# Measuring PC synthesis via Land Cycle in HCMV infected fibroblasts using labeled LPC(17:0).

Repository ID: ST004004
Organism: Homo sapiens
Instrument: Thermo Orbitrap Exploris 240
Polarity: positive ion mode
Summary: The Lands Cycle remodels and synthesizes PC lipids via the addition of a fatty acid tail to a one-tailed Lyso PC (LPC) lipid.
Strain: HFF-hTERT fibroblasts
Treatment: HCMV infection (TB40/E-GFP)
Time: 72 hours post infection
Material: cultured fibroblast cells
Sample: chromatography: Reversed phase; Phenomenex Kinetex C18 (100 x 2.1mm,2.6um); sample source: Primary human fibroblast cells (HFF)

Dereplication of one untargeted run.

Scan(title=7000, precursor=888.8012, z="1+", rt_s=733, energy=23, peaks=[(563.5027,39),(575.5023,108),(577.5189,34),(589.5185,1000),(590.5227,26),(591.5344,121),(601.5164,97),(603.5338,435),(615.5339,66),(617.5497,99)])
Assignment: Ion C56H106NO6+, likely [M+NH4]+ of C56H102O6; structure open.
Assigned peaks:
617.5497 C40H73O4+
615.5339 C40H71O4+
603.5338 C39H71O4+
591.5344 C38H71O4+
589.5185 C38H69O4+
575.5023 C37H67O4+

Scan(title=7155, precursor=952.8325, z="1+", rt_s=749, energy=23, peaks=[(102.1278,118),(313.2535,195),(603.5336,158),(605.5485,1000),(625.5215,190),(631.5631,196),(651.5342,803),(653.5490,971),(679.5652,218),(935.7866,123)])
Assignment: The ion is C61H110NO6+. Class: Glycerolipids.
Assigned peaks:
679.5652 C45H75O4+
653.5490 C43H73O4+
651.5342 C43H71O4+
605.5485 C39H73O4+
603.5336 C39H71O4+

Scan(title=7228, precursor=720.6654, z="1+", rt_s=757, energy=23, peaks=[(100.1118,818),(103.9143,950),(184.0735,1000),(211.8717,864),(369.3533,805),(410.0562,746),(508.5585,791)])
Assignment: Formula only (level 4): ion C49H86NO2+; adduct uncertain.
Assigned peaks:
100.1118 C6H14N+

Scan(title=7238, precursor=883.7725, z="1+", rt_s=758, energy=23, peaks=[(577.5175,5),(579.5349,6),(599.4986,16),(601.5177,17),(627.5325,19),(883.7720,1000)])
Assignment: Ion C55H104NaO6+, likely [M+Na]+ of C55H104O6; structure open. Class: Glycerolipids.
Assigned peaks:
883.7720 C55H104NaO6+ precursor
627.5325 C39H72NaO4+
579.5349 C37H71O4+

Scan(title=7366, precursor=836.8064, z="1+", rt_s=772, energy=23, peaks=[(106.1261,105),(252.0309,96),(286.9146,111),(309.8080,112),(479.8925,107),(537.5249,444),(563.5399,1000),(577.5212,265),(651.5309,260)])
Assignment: Ion C53H106NO5+, likely [M+NH4]+ of C53H102O5; structure open. Class: Glycerolipids.
Assigned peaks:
563.5399 C37H71O3+
537.5249 C35H69O3+

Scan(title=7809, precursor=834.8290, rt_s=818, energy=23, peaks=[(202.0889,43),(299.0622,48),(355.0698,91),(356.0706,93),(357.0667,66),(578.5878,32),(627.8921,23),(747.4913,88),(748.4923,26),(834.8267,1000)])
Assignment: Unassigned.

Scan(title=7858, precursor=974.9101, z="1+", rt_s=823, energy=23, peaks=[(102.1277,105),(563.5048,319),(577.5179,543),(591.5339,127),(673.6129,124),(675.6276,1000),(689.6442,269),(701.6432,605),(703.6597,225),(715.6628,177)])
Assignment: The ion is C62H120NO6+. Class: Glycerolipids.
Assigned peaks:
703.6597 C46H87O4+
701.6432 C46H85O4+
689.6442 C45H85O4+
675.6276 C44H83O4+
673.6129 C44H81O4+
591.5339 C38H71O4+
577.5179 C37H69O4+

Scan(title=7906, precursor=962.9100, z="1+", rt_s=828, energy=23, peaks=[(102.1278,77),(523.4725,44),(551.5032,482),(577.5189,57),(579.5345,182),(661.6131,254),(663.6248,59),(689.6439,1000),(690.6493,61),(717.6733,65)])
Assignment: [M+NH4]+ of TG 58:1, C61H116O6 (rule-based lipid annotation). Only the total of carbons and double bonds is known.
Assigned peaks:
717.6733 C47H89O4+
689.6439 C45H85O4+
661.6131 C43H81O4+
579.5345 C37H71O4+
577.5189 C37H69O4+
551.5032 C35H67O4+
102.1278 C6H16N+

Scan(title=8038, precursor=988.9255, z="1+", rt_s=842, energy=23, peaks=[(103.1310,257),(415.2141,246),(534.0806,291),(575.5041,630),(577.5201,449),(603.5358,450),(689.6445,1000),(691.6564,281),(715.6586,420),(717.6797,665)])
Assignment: The ion is C63H122NO6+. Class: Glycerolipids.
Assigned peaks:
715.6586 C47H87O4+
689.6445 C45H85O4+
603.5358 C39H71O4+
577.5201 C37H69O4+
575.5041 C37H67O4+

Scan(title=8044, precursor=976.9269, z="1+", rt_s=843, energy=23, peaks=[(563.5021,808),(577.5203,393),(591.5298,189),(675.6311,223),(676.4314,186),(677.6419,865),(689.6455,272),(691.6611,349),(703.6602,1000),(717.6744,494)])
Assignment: Level 3: TG 59:1 | C62H118O6 | [M+NH4]+.
Assigned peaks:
717.6744 C47H89O4+
703.6602 C46H87O4+
691.6611 C45H87O4+
689.6455 C45H85O4+
677.6419 C44H85O4+
577.5203 C37H69O4+
563.5021 C36H67O4+

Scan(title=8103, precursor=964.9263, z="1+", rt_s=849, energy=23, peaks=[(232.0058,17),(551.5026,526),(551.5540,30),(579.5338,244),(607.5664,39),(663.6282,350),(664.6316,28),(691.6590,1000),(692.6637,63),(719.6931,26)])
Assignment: Lipid: TG 58:0 (C61H118O6, [M+NH4]+).
Assigned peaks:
691.6590 C45H87O4+
663.6282 C43H83O4+
579.5338 C37H71O4+
551.5026 C35H67O4+

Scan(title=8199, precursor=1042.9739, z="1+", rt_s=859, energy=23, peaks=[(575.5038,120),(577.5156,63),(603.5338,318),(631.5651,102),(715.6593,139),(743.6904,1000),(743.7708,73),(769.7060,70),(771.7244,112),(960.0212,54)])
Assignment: Ion C67H128NO6+, likely [M+NH4]+ of C67H124O6; structure open. Class: Glycerolipids.
Assigned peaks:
769.7060 C51H93O4+
743.6904 C49H91O4+
715.6593 C47H87O4+
631.5651 C41H75O4+
603.5338 C39H71O4+
575.5038 C37H67O4+
